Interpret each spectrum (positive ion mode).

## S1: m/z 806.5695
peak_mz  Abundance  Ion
806.568  999  C46H81NO8P+ (precursor)
803.999  8
766.563  13
749.534  9
708.547  10
577.520  137  C37H69O4+
184.073  177  C5H15NO4P+
Result: Fragments are those of a phosphatidylcholine. Mass fits PC 38:6, C46H80NO8P, as [M+H]+. Retention time: 352 s.

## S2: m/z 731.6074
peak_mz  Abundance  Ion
731.605  999  C41H84N2O6P+ (precursor)
729.278  70
713.596  152  C41H82N2O5P+ (loss of H2O)
185.168  37
185.065  47
184.965  36
184.857  55
184.073  602  C5H15NO4P+
125.000  49  C2H6O4P+
86.098  20
Result: Lipid: SM 36:1;O2 (C41H83N2O6P, [M+H]+). Only the total of carbons and double bonds is known. Retention time: 385 s.

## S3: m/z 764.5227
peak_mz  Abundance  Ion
764.523  460  C43H75NO8P+ (precursor)
625.726  91
625.515  139
625.325  312
625.148  102
624.944  165
624.558  160
623.503  999
354.280  91
313.274  109  C19H37O3+
Result: Fragments are those of a phosphatidylethanolamine. Mass fits PE 38:6, C43H74NO8P, as [M+H]+. Only the total of carbons and double bonds is known. Retention time: 369 s.

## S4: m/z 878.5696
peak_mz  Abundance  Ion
878.567  999  C52H81NO8P+ (precursor)
875.768  88
601.519  30  C39H69O4+
599.503  20  C39H67O4+
568.339  24  C30H51NO7P+
550.329  18  C30H49NO6P+
184.962  13
184.856  16
184.072  260  C5H15NO4P+
125.000  19  C2H6O4P+
Result: Fragments are those of a phosphatidylcholine. Mass fits PC 44:12, C52H80NO8P, as [M+H]+. Retention time: 326 s.

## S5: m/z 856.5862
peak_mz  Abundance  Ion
856.585  999  C50H83NO8P+ (precursor)
853.854  20
782.574  172
760.586  9
184.074  219  C5H15NO4P+
Result: Lipid: PC 42:9 (C50H82NO8P, [M+H]+). Retention time: 354 s.

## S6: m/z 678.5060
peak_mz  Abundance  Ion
678.508  999  C36H73NO8P+ (precursor)
663.473  54
663.368  63
487.235  28
417.160  111
184.073  476  C5H15NO4P+
Result: Level 3: PC 28:0 | C36H72NO8P | [M+H]+. Retention time: 307 s.

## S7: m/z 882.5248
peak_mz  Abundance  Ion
882.529  999  C50H77NO10P+ (precursor)
858.570  571
822.507  169  C48H73NO8P+ (loss of C2H4O2)
697.519  884
675.544  91
673.521  159
Result: Level 3: PS 44:11 | C50H76NO10P | [M+H]+. Retention time: 304 s.

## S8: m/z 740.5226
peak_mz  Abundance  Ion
740.523  658  C41H75NO8P+ (precursor)
599.504  999  C39H67O4+
313.275  189  C19H37O3+
Result: [M+H]+ of PE 36:4, C41H74NO8P (rule-based lipid annotation). Retention time: 376 s.

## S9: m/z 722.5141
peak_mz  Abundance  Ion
722.513  999  C41H73NO7P+ (precursor)
704.503  24  C41H71NO6P+ (loss of H2O)
623.506  173  C41H67O4+ (loss of H6NO3P)
581.493  180
482.267  49  C25H41NO6P+
364.262  284
359.258  486  C23H35O3+
279.269  23  C19H35O+
266.285  19
184.074  30  C5H15NO4P+
Result: The ion is C41H73NO7P+. Likely class: Glycerophospholipids. Retention time: 374 s.

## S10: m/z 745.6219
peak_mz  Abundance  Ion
745.621  999  C42H86N2O6P+ (precursor)
728.565  164
710.593  150
604.539  284
548.544  74  C36H70NO2+
520.507  582  C34H66NO2+
502.504  59
282.280  85  C18H36NO+
264.268  595  C18H34N+
184.073  502  C5H15NO4P+
Result: Lipid: SM 37:1;O2 (C42H85N2O6P, [M+H]+). Retention time: 407 s.

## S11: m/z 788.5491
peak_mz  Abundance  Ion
738.516  239
647.503  409  C36H72O7P+
603.535  999  C39H71O4+
597.490  160
301.141  81  C11H26O7P+
Result: The ion is C42H79NO10P+. Likely class: Glycerophospholipids. Retention time: 359 s.

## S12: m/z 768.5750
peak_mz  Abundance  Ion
768.573  183  C40H83NO10P+ (precursor)
751.548  172  C40H80O10P+ (loss of NH3)
581.680  70
581.476  69
581.292  234
581.125  201
580.923  184
580.543  120
579.535  999  C37H71O4+
327.290  104  C20H39O3+
Result: Level 3: PG 34:0 | C40H79O10P | [M+NH4]+. Only the total of carbons and double bonds is known. Retention time: 380 s.

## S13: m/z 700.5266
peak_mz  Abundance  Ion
700.530  999  C39H75NO7P+ (precursor)
692.526  90
682.518  19
559.510  149  C37H67O3+
551.506  159  C35H67O4+
460.284  37  C23H43NO6P+
364.263  241
337.275  518  C21H37O3+
279.268  23  C19H35O+
266.285  18
Result: The ion is C39H75NO7P+. Likely class: Glycerophospholipids. Retention time: 400 s.

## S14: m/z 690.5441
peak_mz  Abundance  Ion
690.542  999  C38H77NO7P+ (precursor)
549.489  282  C35H65O4+
184.074  350  C5H15NO4P+
Result: Level 3: PC O-30:1 | C38H76NO7P | [M+H]+. Retention time: 371 s.

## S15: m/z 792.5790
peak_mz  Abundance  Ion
792.575  242  C42H83NO10P+ (precursor)
790.547  437
754.536  539
732.556  793  C40H79NO8P+ (loss of C2H4O2)
730.593  234
705.590  366
649.518  204  C36H74O7P+
605.547  154
603.535  999  C39H71O4+
184.074  181  C5H15NO4P+
Result: The ion is C42H83NO10P+. Likely class: Glycerophospholipids. Retention time: 362 s.

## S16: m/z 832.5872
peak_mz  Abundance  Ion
832.583  999  C48H83NO8P+ (precursor)
829.933  49
522.356  11
184.962  12
184.073  288  C5H15NO4P+
125.000  15  C2H6O4P+
Result: [M+H]+ of PC 40:7, C48H82NO8P (rule-based lipid annotation). Only the total of carbons and double bonds is known. Retention time: 368 s.

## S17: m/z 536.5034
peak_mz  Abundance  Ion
536.505  166  C34H66NO3+ (precursor)
518.494  999  C34H64NO2+ (loss of H2O)
500.481  90  C34H62NO+ (loss of 2 H2O)
280.264  99  C18H34NO+
262.254  764  C18H32N+
250.253  72  C17H32N+
Result: Ion C34H66NO3+, likely [M+H]+ of C34H65NO3; structure open. Likely class: Sphingolipids. Retention time: 379 s.

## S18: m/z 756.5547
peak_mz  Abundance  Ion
756.553  999  C42H79NO8P+ (precursor)
754.146  16
749.542  9
651.537  33
577.521  117  C37H69O4+
184.073  251  C5H15NO4P+
Result: [M+H]+ of PC 34:3, C42H78NO8P (rule-based lipid annotation). Retention time: 351 s.

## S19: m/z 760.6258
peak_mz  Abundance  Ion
758.148  78
722.516  727
581.494  106  C32H70O6P+
364.264  170
359.260  333  C23H35O3+
186.078  131
185.076  318
184.073  999  C5H15NO4P+
Result: Lipid: PC O-35:1 (C43H86NO7P, [M+H]+). Retention time: 374 s.

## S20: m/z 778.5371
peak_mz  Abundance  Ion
778.538  999  C44H77NO8P+ (precursor)
776.062  8
740.547  134
711.494  180  C40H72O8P+ (loss of C4H5N)
679.384  11
653.445  7
184.073  192  C5H15NO4P+
Result: [M+H]+ of PC 36:6, C44H76NO8P (rule-based lipid annotation). Retention time: 322 s.

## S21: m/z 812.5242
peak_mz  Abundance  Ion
812.526  999  C47H75NO8P+ (precursor)
784.539  165
780.556  722
671.504  566  C45H67O4+
627.532  266  C41H71O4+
599.509  23
385.274  31
219.175  109  C15H23O+
184.075  22
Result: Fragments are those of a phosphatidylethanolamine. Mass fits PE 42:10, C47H74NO8P, as [M+H]+. Retention time: 342 s.

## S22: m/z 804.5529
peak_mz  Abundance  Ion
804.553  999  C46H79NO8P+ (precursor)
801.989  8
754.540  114  C42H77NO8P+ (loss of C4H2)
730.539  95
728.523  9  C40H75NO8P+ (loss of C6H4)
184.073  207  C5H15NO4P+
Result: [M+H]+ of PC 38:7, C46H78NO8P (rule-based lipid annotation). Retention time: 329 s.

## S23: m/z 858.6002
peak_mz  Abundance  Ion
858.600  999  C50H85NO8P+ (precursor)
855.859  8
717.540  14
579.535  183  C37H71O4+
327.290  9  C20H39O3+
253.253  6
184.074  132  C5H15NO4P+
Result: PC 42:8, C50H84NO8P, [M+H]+; phosphatidylcholine by its class-specific fragments. Retention time: 380 s.

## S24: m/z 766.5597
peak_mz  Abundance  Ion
766.560  178  C40H81NO10P+ (precursor)
749.532  137  C40H78O10P+ (loss of NH3)
708.545  72
706.539  82  C38H77NO8P+ (loss of C2H4O2)
577.518  999  C37H69O4+
Result: Lipid: PG 34:1 (C40H77O10P, [M+NH4]+). Retention time: 352 s.

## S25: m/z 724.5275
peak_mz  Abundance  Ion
724.529  999  C41H75NO7P+ (precursor)
706.518  43  C41H73NO6P+ (loss of H2O)
583.510  282  C39H67O3+
484.284  80  C25H43NO6P+
364.262  432
361.274  722  C23H37O3+
279.269  39  C19H35O+
269.227  32  C20H29+
266.285  34  C18H36N+
203.180  37  C15H23+
Result: The ion is C41H75NO7P+. Likely class: Glycerophospholipids. Retention time: 394 s.

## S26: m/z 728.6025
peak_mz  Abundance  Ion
710.590  62  C42H80NO7+ (loss of H2O)
548.541  31
538.520  69  C34H68NO3+
520.510  535  C34H66NO2+
502.499  63  C34H64NO+
282.279  144  C18H36NO+
264.269  999  C18H34N+
252.269  100  C17H34N+
Result: HexCer 18:1;O2/18:0, C42H81NO8, [M+H]+; hexosylceramide by its class-specific fragments. Retention time: 407 s.

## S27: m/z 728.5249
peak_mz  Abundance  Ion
728.525  999  C40H75NO8P+ (precursor)
637.300  298
599.520  105
599.495  172
581.237  271
464.443  329
429.378  352
383.331  155  C27H43O+
264.268  234  C18H34N+
184.073  364  C5H15NO4P+
Result: [M+H]+ of PC 32:3, C40H74NO8P (rule-based lipid annotation). Sum composition; the individual chains are not resolved. Retention time: 329 s.

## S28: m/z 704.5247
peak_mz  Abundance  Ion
704.522  999  C38H75NO8P+ (precursor)
539.444  32
522.415  24  C31H56NO5+
492.400  28
475.310  29
449.343  279  C24H50O5P+
427.377  72  C26H51O4+
363.177  35
203.127  52
184.072  483  C9H12O4+•
Result: [M+H]+ of PC 30:1, C38H74NO8P (rule-based lipid annotation). Retention time: 326 s.

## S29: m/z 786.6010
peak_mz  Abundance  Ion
786.600  999  C44H85NO8P+ (precursor)
784.096  58
522.356  21  C26H53NO7P+
504.346  13
185.169  12
184.962  18
184.857  14
184.074  355  C5H15NO4P+
125.001  21  C2H6O4P+
Result: [M+H]+ of PC 36:2, C44H84NO8P (rule-based lipid annotation). Retention time: 404 s.

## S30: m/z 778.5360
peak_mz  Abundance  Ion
778.540  962  C44H77NO8P+ (precursor)
760.588  437
637.519  999  C42H69O4+
579.535  60  C37H71O4+
184.074  418  C5H15NO4P+
Result: The ion is C44H77NO8P+. Likely class: Glycerophospholipids. Retention time: 393 s.

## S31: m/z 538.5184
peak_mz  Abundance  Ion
538.520  208  C34H68NO3+ (precursor)
520.509  999  C34H66NO2+ (loss of H2O)
502.499  117  C34H64NO+ (loss of 2 H2O)
490.498  39
282.279  123  C18H36NO+
264.269  760  C18H34N+
252.268  81  C17H34N+
Result: Head-group and chain ions give ceramide: Cer 18:1;O2/16:0, C34H67NO3, [M+H]+. Retention time: 407 s.

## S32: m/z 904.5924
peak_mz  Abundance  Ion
904.593  207  C47H87NO13P+ (precursor)
887.566  226  C47H84O13P+ (loss of NH3)
856.585  90
627.535  999  C41H71O4+
341.306  57  C21H41O3+
Result: Ion C47H87NO13P+, likely [M+NH4]+ of C47H83O13P; structure open. Likely class: Glycerophospholipids. Retention time: 355 s.

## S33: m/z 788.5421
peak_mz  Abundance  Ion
788.539  283  C42H79NO10P+ (precursor)
786.512  370
771.520  136  C42H76O10P+ (loss of NH3)
704.520  157  C38H75NO8P+ (loss of C4H4O2)
647.495  32
645.486  318  C36H70O7P+
601.516  152
599.502  999  C39H67O4+
313.274  68  C19H37O3+
184.072  32
Result: [M+NH4]+ of PG 36:4, C42H75O10P (rule-based lipid annotation). Retention time: 326 s.

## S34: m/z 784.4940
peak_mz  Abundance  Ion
784.494  999  C45H71NO8P+ (precursor)
740.565  307
740.536  453
670.468  661
653.445  840
643.474  589  C43H63O4+
519.366  436
501.357  233
385.292  258  C29H37+
301.140  290  C11H26O7P+
Result: The ion is best explained as C45H71NO8P+. Retention time: 306 s.

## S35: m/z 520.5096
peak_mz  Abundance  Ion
520.511  999  C34H66NO2+ (precursor)
502.499  80  C34H64NO+ (loss of H2O)
490.497  26
282.280  110  C18H36NO+
264.269  859  C18H34N+
252.268  83  C17H34N+
Result: The ion is C34H66NO2+. Likely class: Sphingolipids. Retention time: 407 s.

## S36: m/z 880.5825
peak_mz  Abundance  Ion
880.582  999  C52H83NO8P+ (precursor)
877.771  15
872.590  39
833.581  27
830.573  114  C48H81NO8P+ (loss of C4H2)
695.503  42
184.074  156  C5H15NO4P+
Result: phosphatidylcholine; PC 44:11; C52H82NO8P; [M+H]+. Retention time: 342 s.

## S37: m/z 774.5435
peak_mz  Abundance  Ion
774.543  999  C45H77NO7P+ (precursor)
762.593  93
756.532  21  C45H75NO6P+ (loss of H2O)
633.525  162  C43H69O3+
508.283  40  C27H43NO6P+
390.277  257
385.274  515
185.076  17
184.074  35  C5H15NO4P+
Result: The ion is C45H77NO7P+. Likely class: Glycerophospholipids. Retention time: 395 s.

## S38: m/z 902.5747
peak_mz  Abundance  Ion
902.578  246  C47H85NO13P+ (precursor)
885.551  212  C47H82O13P+ (loss of NH3)
884.547  346  C47H81O13P+•
778.540  162  C44H77NO8P+
699.535  446  C40H76O7P+
625.519  999
339.290  52  C21H39O3+
Result: Fragments are those of a phosphatidylinositol. Mass fits PI 38:5, C47H81O13P, as [M+NH4]+. Retention time: 322 s.

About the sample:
Run details: run type: pooled QC
Data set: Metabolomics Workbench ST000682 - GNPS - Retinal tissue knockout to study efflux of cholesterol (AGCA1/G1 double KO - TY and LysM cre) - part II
